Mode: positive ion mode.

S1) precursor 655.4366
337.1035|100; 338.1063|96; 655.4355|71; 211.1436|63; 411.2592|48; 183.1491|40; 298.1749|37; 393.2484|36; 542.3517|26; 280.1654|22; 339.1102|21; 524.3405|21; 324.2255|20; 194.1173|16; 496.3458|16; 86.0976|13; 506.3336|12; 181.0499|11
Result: Ion C32H59N6O8+, likely [M+H]+ of C32H58N6O8; structure open. Retention 4.2 min.
Peak assignments: m/z 655.4355 C32H59N6O8+ precursor; m/z 542.3517 C26H48N5O7+; m/z 524.3405 C26H46N5O6+; m/z 506.3336 C26H44N5O5+; m/z 324.2255 C12H30N5O5+; m/z 280.1654 C14H22N3O3+; m/z 211.1436 C11H19N2O2+; m/z 194.1173 C11H16NO2+; m/z 183.1491 C10H19N2O+; m/z 86.0976 C5H12N+

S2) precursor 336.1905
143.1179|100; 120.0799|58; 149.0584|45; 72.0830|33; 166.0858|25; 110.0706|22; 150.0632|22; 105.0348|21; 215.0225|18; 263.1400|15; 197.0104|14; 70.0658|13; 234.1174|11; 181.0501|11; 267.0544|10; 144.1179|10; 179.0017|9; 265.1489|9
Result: Ion C17H26N3O4+, likely [M+H]+ of C17H25N3O4; structure open. Retention 2.9 min.
Peak assignments: m/z 263.1400 C14H19N2O3+; m/z 181.0501 C9H9O4+; m/z 166.0858 C9H12NO2+; m/z 149.0584 C7H7N3O+•; m/z 143.1179 C7H15N2O+; m/z 120.0799 C8H10N+; m/z 110.0706 C5H8N3+; m/z 70.0658 C4H8N+
Structure candidates for C17H25N3O4 [M+H]+, most likely first: 21% Val-Ala-Phe, CC(NC(=O)C(N)C(C)C)C(=O)NC(Cc1ccccc1)C(=O)O; 20% Gly-Leu-Phe, CC(C)CC(NC(=O)CN)C(=O)NC(Cc1ccccc1)C(=O)O; 9% Ala-Val-Phe, CC(N)C(=O)NC(C(=O)NC(Cc1ccccc1)C(=O)O)C(C)C; 50% none of these

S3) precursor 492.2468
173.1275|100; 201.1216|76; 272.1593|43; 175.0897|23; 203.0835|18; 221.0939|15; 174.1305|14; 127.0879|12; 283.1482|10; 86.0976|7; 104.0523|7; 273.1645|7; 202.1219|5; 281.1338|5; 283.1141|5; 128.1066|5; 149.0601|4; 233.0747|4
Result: Ion C20H38N5O7S+, likely [M+H]+ of C20H37N5O7S; structure open. Retention 2.7 min.
Peak assignments: m/z 175.0897 C7H15N2OS+; m/z 173.1275 C8H17N2O2+; m/z 149.0601 C9H9O2+; m/z 128.1066 C7H14NO+; m/z 104.0523 C4H10NS+; m/z 86.0976 C5H12N+

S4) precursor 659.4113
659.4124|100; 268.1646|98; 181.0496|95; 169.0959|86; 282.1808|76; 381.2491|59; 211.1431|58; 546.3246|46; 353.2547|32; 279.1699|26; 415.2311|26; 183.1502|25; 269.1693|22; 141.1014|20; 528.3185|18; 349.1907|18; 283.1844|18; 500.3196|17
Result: Ion C34H55N6O7+, likely [M+H]+ of C34H54N6O7; structure open. Retention 4.1 min.
Peak assignments: m/z 659.4124 C34H55N6O7+ precursor; m/z 546.3246 C28H44N5O6+; m/z 381.2491 C19H33N4O4+; m/z 349.1907 C22H25N2O2+; m/z 282.1808 C14H24N3O3+; m/z 279.1699 C15H23N2O3+; m/z 268.1646 C13H22N3O3+; m/z 211.1431 C11H19N2O2+; m/z 183.1502 C10H19N2O+; m/z 141.1014 C7H13N2O+

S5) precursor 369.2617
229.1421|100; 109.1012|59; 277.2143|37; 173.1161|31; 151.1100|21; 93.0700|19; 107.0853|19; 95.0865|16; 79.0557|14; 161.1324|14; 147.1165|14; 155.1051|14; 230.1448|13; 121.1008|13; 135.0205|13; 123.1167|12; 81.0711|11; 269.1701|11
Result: Ion C21H37O5+, likely [M+H]+ of C21H36O5; structure open. Retention 5.5 min.
Peak assignments: m/z 277.2143 C18H29O2+; m/z 229.1421 C12H21O4+; m/z 173.1161 C9H17O3+; m/z 161.1324 C12H17+; m/z 147.1165 C11H15+; m/z 123.1167 C9H15+; m/z 121.1008 C9H13+; m/z 109.1012 C8H13+; m/z 107.0853 C8H11+; m/z 95.0865 C7H11+; m/z 93.0700 C7H9+; m/z 81.0711 C6H9+

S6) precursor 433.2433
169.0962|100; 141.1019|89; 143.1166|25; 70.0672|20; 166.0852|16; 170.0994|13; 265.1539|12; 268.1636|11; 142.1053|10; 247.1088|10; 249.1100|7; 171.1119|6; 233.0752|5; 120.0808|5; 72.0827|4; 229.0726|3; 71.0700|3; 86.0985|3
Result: Ion C22H33N4O5+, likely [M+H]+ of C22H32N4O5; structure open. Class: Polypeptides. Retention 3.1 min.
Peak assignments: m/z 268.1636 C13H22N3O3+; m/z 265.1539 C14H21N2O3+; m/z 247.1088 C13H15N2O3+; m/z 171.1119 C8H15N2O2+; m/z 169.0962 C8H13N2O2+; m/z 141.1019 C7H13N2O+; m/z 120.0808 C8H10N+
Structure candidates for C22H32N4O5 [M+H]+, most likely first: 22% CC(NC(=O)C1CCCN1)C(=O)NC(C(=O)NC(Cc1ccccc1)C(=O)O)C(C)C (in silico); 78% none of these

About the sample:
Source: Homo sapiens
Acquired on: maXis
Preparation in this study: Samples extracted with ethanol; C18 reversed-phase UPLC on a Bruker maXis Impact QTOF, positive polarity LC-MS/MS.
Material: oral cavity swab
Clinical group: healthy late preterm infant
Method: C18 RP-UPLC maXis Impact positive mode
